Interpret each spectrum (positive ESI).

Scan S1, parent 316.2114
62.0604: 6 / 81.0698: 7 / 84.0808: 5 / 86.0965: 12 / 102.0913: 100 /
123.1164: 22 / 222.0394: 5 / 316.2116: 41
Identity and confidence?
Ion C16H30NO5+, likely [M+H]+ of C16H29NO5; structure open. Likely class: Fatty Acyls. Confidence 0.96. RT = 1.9 min.
Possible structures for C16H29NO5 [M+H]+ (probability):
  COC(=O)CCC(=O)OCCN1C(C)(C)CC(O)CC1(C)C (10%)
  CC1(C)CC(OC(=O)CCCC(=O)O)CC(C)(C)N1CCO (in silico) (4%)
  COC(=O)CCC(=O)OC1CC(C)(C)N(CCO)C(C)(C)C1 (in silico) (4%)
  something else (82%)
Peaks:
  62.0604: C2H8NO+
  81.0698: C6H9+
  84.0808: C5H10N+
  86.0965: C5H12N+
  102.0913: C5H12NO+
  123.1164: C9H15+
  316.2116: C16H30NO5+ precursor

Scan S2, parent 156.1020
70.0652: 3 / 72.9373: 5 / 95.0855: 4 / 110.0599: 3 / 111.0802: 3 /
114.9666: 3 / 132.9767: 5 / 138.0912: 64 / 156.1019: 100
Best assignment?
Ion C8H14NO2+, likely [M+H]+ of C8H13NO2; structure open. Confidence 0.81. RT = 1.3 min.
Possible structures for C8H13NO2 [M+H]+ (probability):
  3-ethyl-5-hydroxy-4,5-dimethyl-1H-pyrrol-2-one, CCC1=C(C)C(C)(O)NC1=O (11%)
  Retronecine, OCC1=CCN2CCC(O)C12 (7%)
  Scopoline, CN1C2CC3CC1C(O3)C2O (4%)
  something else (78%)
Peaks:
  70.0652: C4H8N+ (C4H6O2 lost)
  95.0855: C7H11+ (CH3NO2 lost)
  110.0599: C6H8NO+ (C2H6O lost)
  111.0802: C7H11O+ (CH3NO lost)
  138.0912: C8H12NO+ (H2O lost)
  156.1019: C8H14NO2+ precursor

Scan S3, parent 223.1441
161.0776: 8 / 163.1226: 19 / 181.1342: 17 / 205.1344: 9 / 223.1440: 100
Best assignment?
Composition C12H19N2O2+; not identified further. Confidence 0.98. RT = 1.6 min.
Peaks:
  163.1226: C10H15N2+ (C2H4O2 lost)
  181.1342: C10H17N2O+ (C2H2O lost)
  205.1344: C12H17N2O+ (H2O lost)
  223.1440: C12H19N2O2+ precursor

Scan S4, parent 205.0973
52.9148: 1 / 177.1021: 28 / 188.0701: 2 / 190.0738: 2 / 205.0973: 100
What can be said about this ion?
Ion C11H13N2O2+, likely [M+H]+ of C11H12N2O2; structure open. Confidence 0.93. RT = 1.2 min.
Possible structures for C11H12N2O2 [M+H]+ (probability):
  Thozalinone, CN(C)C1=NC(=O)C(c2ccccc2)O1 (41%)
  something else (59%)
Peaks:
  177.1021: C10H13N2O+ (CO lost)
  188.0701: C11H10NO2+ (NH3 lost)
  205.0973: C11H13N2O2+ precursor

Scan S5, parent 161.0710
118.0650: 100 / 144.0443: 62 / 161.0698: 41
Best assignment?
Ion C9H9N2O+, likely [M+H]+ of C9H8N2O; structure open. Confidence 1.00. RT = 2.0 min.
Possible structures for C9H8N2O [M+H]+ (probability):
  1H-indole-3-carboxamide, NC(=O)c1c[nH]c2ccccc12 (19%)
  something else (81%)
Peaks:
  118.0650: C8H8N+ (HNCO lost)
  144.0443: C9H6NO+ (NH3 lost)
  161.0698: C9H9N2O+ precursor

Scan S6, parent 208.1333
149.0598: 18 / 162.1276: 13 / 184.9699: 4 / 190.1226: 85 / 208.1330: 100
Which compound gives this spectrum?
Composition C12H18NO2+; not identified further. Confidence 1.00. RT = 1.8 min.
Peaks:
  149.0598: C9H9O2+ (C3H9N lost)
  162.1276: C11H16N+ (CH2O2 lost)
  190.1226: C12H16NO+ (H2O lost)
  208.1330: C12H18NO2+ precursor

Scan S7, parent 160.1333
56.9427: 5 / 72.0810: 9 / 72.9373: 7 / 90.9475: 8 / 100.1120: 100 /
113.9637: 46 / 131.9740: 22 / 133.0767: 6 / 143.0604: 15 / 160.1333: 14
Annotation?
Composition C8H18NO2+; not identified further. Confidence 1.00. RT = 1.6 min.
Peaks:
  72.0810: C4H10N+ (C4H8O2 lost)
  100.1120: C6H14N+ (C2H4O2 lost)
  160.1333: C8H18NO2+ precursor

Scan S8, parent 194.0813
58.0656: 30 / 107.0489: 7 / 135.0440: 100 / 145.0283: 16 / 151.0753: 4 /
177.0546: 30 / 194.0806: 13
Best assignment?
Composition C10H12NO3+; not identified further. Confidence 0.99. RT = 2.0 min.
Possible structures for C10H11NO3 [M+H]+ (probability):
  Phenylacetylglycine, O=C(O)CNC(=O)Cc1ccccc1 (21%)
  something else (79%)
Peaks:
  58.0656: C3H8N+
  107.0489: C7H7O+ (C3H5NO2 lost)
  135.0440: C8H7O2+ (C2H5NO lost)
  145.0283: C9H5O2+ (CH7NO lost)
  151.0753: C9H11O2+ (HNCO lost)
  177.0546: C10H9O3+ (NH3 lost)
  194.0806: C10H12NO3+ precursor

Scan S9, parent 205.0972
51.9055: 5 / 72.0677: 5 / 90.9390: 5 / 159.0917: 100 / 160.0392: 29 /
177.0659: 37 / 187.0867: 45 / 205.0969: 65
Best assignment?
Ion C11H13N2O2+, likely [M+H]+ of C11H12N2O2; structure open. Confidence 0.87. RT = 2.0 min.
Peaks:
  159.0917: C10H11N2+ (CH2O2 lost)
  160.0392: C9H6NO2+ (C2H7N lost)
  177.0659: C9H9N2O2+ (C2H4 lost)
  187.0867: C11H11N2O+ (H2O lost)
  205.0969: C11H13N2O2+ precursor

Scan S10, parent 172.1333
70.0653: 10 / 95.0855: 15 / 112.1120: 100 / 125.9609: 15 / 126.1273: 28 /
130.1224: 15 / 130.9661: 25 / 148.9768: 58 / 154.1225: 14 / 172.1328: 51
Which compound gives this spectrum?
Composition C9H18NO2+; not identified further. Another ion of the same compound would help confirm this. Confidence 0.98. RT = 1.7 min.
Peaks:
  70.0653: C4H8N+
  95.0855: C7H11+ (C2H7NO2 lost)
  112.1120: C7H14N+ (C2H4O2 lost)
  126.1273: C8H16N+ (CH2O2 lost)
  130.1224: C7H16NO+ (C2H2O lost)
  154.1225: C9H16NO+ (H2O lost)
  172.1328: C9H18NO2+ precursor

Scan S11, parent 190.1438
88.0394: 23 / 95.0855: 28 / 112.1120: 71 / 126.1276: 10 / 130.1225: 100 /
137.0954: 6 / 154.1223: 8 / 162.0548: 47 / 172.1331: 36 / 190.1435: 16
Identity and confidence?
Ion C9H20NO3+, likely [M+H]+ of C9H19NO3; structure open. Likely class: Carboxylic acids and derivatives. Confidence 0.99. RT = 1.7 min.
Possible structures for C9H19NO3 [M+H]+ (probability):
  CCCCCC(O)C(N)CC(=O)O (in silico) (12%)
  CCCCC(O)CC(N)CC(=O)O (in silico) (5%)
  something else (83%)
Peaks:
  88.0394: C3H6NO2+
  95.0855: C7H11+ (C2H9NO3 lost)
  112.1120: C7H14N+ (C2H6O3 lost)
  126.1276: C8H16N+ (CH2O2 + H2O lost)
  130.1225: C7H16NO+ (C2H4O2 lost)
  137.0954: C9H13O+ (2 H2O + NH3 lost)
  154.1223: C9H16NO+ (2 H2O lost)
  172.1331: C9H18NO2+ (H2O lost)
  190.1435: C9H20NO3+ precursor

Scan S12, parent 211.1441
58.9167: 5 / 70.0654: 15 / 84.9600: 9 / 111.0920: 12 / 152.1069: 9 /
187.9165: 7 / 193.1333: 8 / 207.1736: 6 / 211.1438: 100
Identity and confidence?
Ion C11H19N2O2+, likely [M+H]+ of C11H18N2O2; structure open. Confidence 0.96. RT = 1.0 min.
Possible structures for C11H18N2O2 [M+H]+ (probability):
  Cyclo(proline-leucine), CC(C)CC1NC(=O)C2CCCN2C1=O (10%)
  something else (90%)
Peaks:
  70.0654: C4H8N+
  111.0920: C6H11N2+
  152.1069: C9H14NO+ (C2H5NO lost)
  193.1333: C11H17N2O+ (H2O lost)
  211.1438: C11H19N2O2+ precursor

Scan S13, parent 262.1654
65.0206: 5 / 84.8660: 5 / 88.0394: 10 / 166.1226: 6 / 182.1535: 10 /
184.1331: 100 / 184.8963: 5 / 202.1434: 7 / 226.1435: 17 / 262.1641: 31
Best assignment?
Ion C12H24NO5+, likely [M+H]+ of C12H23NO5; structure open. Confidence 0.96. RT = 2.2 min.
Peaks:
  88.0394: C3H6NO2+
  166.1226: C10H16NO+ (C2H8O4 lost)
  182.1535: C11H20NO+ (CH4O4 lost)
  184.1331: C10H18NO2+ (C2H6O3 lost)
  202.1434: C10H20NO3+ (C2H4O2 lost)
  226.1435: C12H20NO3+ (2 H2O lost)
  262.1641: C12H24NO5+ precursor

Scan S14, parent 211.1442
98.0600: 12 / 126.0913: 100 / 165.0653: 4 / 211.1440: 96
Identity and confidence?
Ion C11H19N2O2+, likely [M+H]+ of C11H18N2O2; structure open. Confidence 0.91. RT = 1.9 min.
Possible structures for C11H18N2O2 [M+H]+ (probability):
  C=C(C)C(=O)NCCCNC(=O)C(=C)C (17%)
  1-[3-(2-oxopyrrolidin-1-yl)propyl]pyrrolidin-2-one, O=C1CCCN1CCCN1CCCC1=O (4%)
  something else (79%)
Peaks:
  98.0600: C5H8NO+
  126.0913: C7H12NO+ (C4H7NO lost)
  211.1440: C11H19N2O2+ precursor

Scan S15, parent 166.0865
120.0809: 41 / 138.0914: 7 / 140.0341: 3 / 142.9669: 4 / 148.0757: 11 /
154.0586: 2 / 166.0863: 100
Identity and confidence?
Ion C9H12NO2+, likely [M+H]+ of C9H11NO2; structure open. Confidence 0.97. RT = 1.1 min.
Possible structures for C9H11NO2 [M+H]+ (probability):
  Atrolactamide, CC(O)(C(N)=O)c1ccccc1 (14%)
  something else (86%)
Peaks:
  120.0809: C8H10N+ (CH2O2 lost)
  138.0914: C8H12NO+ (CO lost)
  148.0757: C9H10NO+ (H2O lost)
  166.0863: C9H12NO2+ precursor

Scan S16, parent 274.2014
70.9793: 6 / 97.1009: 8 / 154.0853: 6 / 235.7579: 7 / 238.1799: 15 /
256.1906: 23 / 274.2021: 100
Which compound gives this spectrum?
Composition C14H28NO4+; not identified further. Confidence 0.97. RT = 2.2 min.
Peaks:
  97.1009: C7H13+
  238.1799: C14H24NO2+ (2 H2O lost)
  256.1906: C14H26NO3+ (H2O lost)
  274.2021: C14H28NO4+ precursor

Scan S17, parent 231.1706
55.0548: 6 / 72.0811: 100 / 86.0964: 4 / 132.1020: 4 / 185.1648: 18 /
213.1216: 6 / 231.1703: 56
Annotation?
Ion C11H23N2O3+, likely [M+H]+ of C11H22N2O3; structure open. Confidence 0.99. RT = 1.1 min.
Possible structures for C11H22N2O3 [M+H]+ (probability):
  Valylleucine, CC(C)CC(NC(=O)C(N)C(C)C)C(=O)O (8%)
  ValylIsoleucine, CCC(C)C(NC(=O)C(N)C(C)C)C(=O)O (5%)
  something else (87%)
Peaks:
  55.0548: C4H7+
  72.0811: C4H10N+
  86.0964: C5H12N+
  132.1020: C6H14NO2+ (C5H9NO lost)
  185.1648: C10H21N2O+ (CH2O2 lost)
  231.1703: C11H23N2O3+ precursor

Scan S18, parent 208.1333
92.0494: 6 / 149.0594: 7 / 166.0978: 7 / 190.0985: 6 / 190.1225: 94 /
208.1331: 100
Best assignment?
Composition C12H18NO2+; not identified further. Confidence 1.00. RT = 2.2 min.
Peaks:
  92.0494: C6H6N+
  149.0594: C9H9O2+ (C3H9N lost)
  190.1225: C12H16NO+ (H2O lost)
  208.1331: C12H18NO2+ precursor

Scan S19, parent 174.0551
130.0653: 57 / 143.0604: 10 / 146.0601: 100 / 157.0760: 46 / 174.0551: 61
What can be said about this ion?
Ion C10H8NO2+, likely [M+H]+ of C10H7NO2; structure open. Confidence 0.99. RT = 1.2 min.
Possible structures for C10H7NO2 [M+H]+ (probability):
  Quinoline-3-carboxylic acid, O=C(O)c1cnc2ccccc2c1 (48%)
  4-quinolinecarboxylic acid, O=C(O)c1ccnc2ccccc12 (14%)
  quinolin-3-yl formate, O=COc1cnc2ccccc2c1 (4%)
  something else (34%)
Peaks:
  130.0653: C9H8N+ (CO2 lost)
  146.0601: C9H8NO+ (CO lost)
  174.0551: C10H8NO2+ precursor

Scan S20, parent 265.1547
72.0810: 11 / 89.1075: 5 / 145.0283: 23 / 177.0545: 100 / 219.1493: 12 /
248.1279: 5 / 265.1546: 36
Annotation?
Putatively Feruloylputrescine (C14H20N2O3, [M+H]+): COc1cc(C=CC(=O)NCCCCN)ccc1O. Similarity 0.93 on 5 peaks. RT = 1.8 min.
Peaks:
  72.0810: C4H10N+ (piece *CCCCN)
  89.1075: C4H13N2+ (piece *NCCCCN)
  145.0283: C9H5O2+
  177.0545: C10H9O3+ feruloyl acylium
  248.1279: C14H18NO3+ (NH3 lost)
  265.1546: C14H21N2O3+ precursor

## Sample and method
Source given for the study: environmental samples
MS platform: Q Exactive
Study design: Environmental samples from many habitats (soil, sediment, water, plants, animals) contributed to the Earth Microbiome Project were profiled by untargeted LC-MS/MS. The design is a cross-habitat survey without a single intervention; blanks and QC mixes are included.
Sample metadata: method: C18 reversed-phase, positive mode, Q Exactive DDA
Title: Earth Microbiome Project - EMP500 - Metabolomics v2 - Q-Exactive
